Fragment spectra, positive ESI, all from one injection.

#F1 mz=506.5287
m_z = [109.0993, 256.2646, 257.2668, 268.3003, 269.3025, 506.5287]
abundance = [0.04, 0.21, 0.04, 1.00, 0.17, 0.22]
assignment = ["", "C16H34NO+", "", "C18H38N+", "", "precursor"]
Assignment: The ion is C34H68NO+. Confidence 1.00. RT = 16.0 min

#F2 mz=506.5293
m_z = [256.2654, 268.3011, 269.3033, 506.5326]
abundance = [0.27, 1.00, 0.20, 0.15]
assignment = ["C16H34NO+", "C18H38N+", "", "precursor"]
Assignment: The ion is C34H68NO+. Likely class: Fatty Acyls. Confidence 1.00. RT = 16.0 min

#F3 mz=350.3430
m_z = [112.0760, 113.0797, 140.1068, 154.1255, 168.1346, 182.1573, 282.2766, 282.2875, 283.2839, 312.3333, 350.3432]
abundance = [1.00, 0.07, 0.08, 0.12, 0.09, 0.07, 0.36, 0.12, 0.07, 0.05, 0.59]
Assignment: Unassigned. RT = 16.2 min

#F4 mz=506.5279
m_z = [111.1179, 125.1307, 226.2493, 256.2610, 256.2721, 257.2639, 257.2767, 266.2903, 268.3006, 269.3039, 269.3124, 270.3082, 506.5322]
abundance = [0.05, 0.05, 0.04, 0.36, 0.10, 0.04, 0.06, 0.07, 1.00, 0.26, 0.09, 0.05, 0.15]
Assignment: Unassigned. RT = 16.4 min

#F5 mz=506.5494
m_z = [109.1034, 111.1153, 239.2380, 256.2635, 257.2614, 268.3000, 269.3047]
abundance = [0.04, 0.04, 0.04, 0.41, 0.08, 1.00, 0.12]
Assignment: Unknown. RT = 16.6 min

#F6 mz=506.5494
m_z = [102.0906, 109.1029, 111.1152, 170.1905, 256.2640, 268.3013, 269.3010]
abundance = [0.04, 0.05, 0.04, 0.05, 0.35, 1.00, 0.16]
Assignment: Unassigned. RT = 16.6 min

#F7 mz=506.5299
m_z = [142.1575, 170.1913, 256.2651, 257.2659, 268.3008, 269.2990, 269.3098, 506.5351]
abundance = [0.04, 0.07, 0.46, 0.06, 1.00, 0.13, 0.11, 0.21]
assignment = ["", "C11H24N+", "C16H34NO+", "", "C18H38N+", "", "", "precursor"]
Assignment: The ion is C34H68NO+. Likely class: Fatty Acyls. Confidence 1.00. RT = 16.7 min

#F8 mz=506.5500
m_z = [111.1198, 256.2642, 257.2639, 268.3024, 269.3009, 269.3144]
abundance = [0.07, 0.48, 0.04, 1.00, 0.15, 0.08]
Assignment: No confident match or formula. RT = 16.9 min

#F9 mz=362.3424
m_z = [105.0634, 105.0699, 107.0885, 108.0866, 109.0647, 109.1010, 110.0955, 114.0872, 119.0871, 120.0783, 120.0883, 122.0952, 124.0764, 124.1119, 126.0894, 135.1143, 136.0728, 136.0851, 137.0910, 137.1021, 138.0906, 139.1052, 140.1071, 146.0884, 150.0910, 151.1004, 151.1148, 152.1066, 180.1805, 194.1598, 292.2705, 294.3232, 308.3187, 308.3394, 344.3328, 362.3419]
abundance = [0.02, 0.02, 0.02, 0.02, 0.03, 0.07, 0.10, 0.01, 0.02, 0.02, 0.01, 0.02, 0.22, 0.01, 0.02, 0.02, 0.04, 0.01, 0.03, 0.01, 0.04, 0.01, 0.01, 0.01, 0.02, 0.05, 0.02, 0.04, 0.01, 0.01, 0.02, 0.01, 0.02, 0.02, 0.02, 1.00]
assignment = ["", "C8H9+", "", "", "C7H9O+", "C8H13+", "", "", "C9H11+", "", "", "", "C7H10NO+", "C8H14N+", "", "", "", "", "", "", "", "", "C8H14NO+", "", "C9H12NO+", "", "", "C9H14NO+", "", "", "", "", "", "", "C24H42N+ loss of H2O", "precursor"]
Assignment: The ion is C24H44NO+. Confidence 0.92. RT = 17.1 min

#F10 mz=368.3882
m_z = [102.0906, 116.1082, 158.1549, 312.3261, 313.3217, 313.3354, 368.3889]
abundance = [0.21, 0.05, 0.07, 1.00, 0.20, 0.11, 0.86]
assignment = ["C5H12NO+", "C6H14NO+", "C9H20NO+", "C20H42NO+ loss of C4H8", "", "", "precursor"]
Assignment: The ion is C24H50NO+. Confidence 1.00. RT = 17.8 min

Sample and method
Source: Piper nigrum
Mass spectrometer: Xevo G2 Q-Tof
Method: positive ion mode, C18, Xevo G2 Q-TOF
Extract: methanol
Material: plant fruit
Dataset: LC-MS/MS data from 337 Medicinal Plants listed in Korean Pharmacopeia
